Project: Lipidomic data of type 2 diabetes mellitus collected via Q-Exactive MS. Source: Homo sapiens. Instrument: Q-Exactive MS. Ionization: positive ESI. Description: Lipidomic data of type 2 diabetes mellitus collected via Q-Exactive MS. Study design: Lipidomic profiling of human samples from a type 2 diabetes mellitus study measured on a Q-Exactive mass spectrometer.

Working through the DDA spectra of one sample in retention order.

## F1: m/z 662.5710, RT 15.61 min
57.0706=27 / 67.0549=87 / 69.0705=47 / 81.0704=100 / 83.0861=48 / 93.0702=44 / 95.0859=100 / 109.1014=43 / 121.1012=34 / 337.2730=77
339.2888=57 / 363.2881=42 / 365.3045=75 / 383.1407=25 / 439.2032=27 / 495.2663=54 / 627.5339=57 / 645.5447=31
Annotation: Composition C41H76NO5+; not identified further. Likely class: Glycerolipids.
Peak formulas, by exact mass: m/z 645.5447 C41H73O5+ loss of NH3 | m/z 121.1012 C9H13+ | m/z 109.1014 C8H13+ | m/z 95.0859 C7H11+ | m/z 93.0702 C7H9+ | m/z 83.0861 C6H11+ | m/z 81.0704 C6H9+ | m/z 69.0705 C5H9+ | m/z 67.0549 C5H7+ | m/z 57.0706 C4H9+

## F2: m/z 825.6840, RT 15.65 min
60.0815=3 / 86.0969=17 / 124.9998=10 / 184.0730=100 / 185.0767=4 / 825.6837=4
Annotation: Composition C48H94N2O6P+; not identified further.
Peak formulas, by exact mass: m/z 825.6837 C48H94N2O6P+ precursor | m/z 184.0730 C5H15NO4P+ | m/z 124.9998 C2H6O4P+ | m/z 86.0969 C5H12N+

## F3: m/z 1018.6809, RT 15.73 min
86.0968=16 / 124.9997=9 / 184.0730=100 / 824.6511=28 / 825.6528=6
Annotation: No annotation.

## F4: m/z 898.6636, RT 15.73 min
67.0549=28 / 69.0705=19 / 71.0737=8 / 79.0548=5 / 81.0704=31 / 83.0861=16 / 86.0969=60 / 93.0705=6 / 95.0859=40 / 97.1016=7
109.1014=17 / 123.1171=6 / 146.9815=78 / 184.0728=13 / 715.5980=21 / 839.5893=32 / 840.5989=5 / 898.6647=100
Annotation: Lipid PC O-44:6 (C52H94NO7P, [M+Na]+); chains and positions are not fixed. Another ion of the same compound would help confirm this.
Peak formulas, by exact mass: m/z 898.6647 C52H94NNaO7P+ precursor | m/z 146.9815 C2H5NaO4P+ | m/z 123.1171 C9H15+ | m/z 109.1014 C8H13+ | m/z 97.1016 C7H13+ | m/z 95.0859 C7H11+ | m/z 93.0705 C7H9+ | m/z 86.0969 C5H12N+ | m/z 83.0861 C6H11+ | m/z 81.0704 C6H9+ | m/z 79.0548 C6H7+ | m/z 69.0705 C5H9+ | m/z 67.0549 C5H7+

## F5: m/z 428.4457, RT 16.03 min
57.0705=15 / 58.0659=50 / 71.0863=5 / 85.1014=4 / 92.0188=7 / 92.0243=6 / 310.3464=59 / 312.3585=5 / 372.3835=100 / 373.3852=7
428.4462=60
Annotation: Composition C27H58NO2+; not identified further.
Peak formulas, by exact mass: m/z 428.4462 C27H58NO2+ precursor | m/z 372.3835 C23H50NO2+ loss of C4H8 | m/z 71.0863 C5H11+ | m/z 58.0659 C3H8N+ | m/z 57.0705 C4H9+
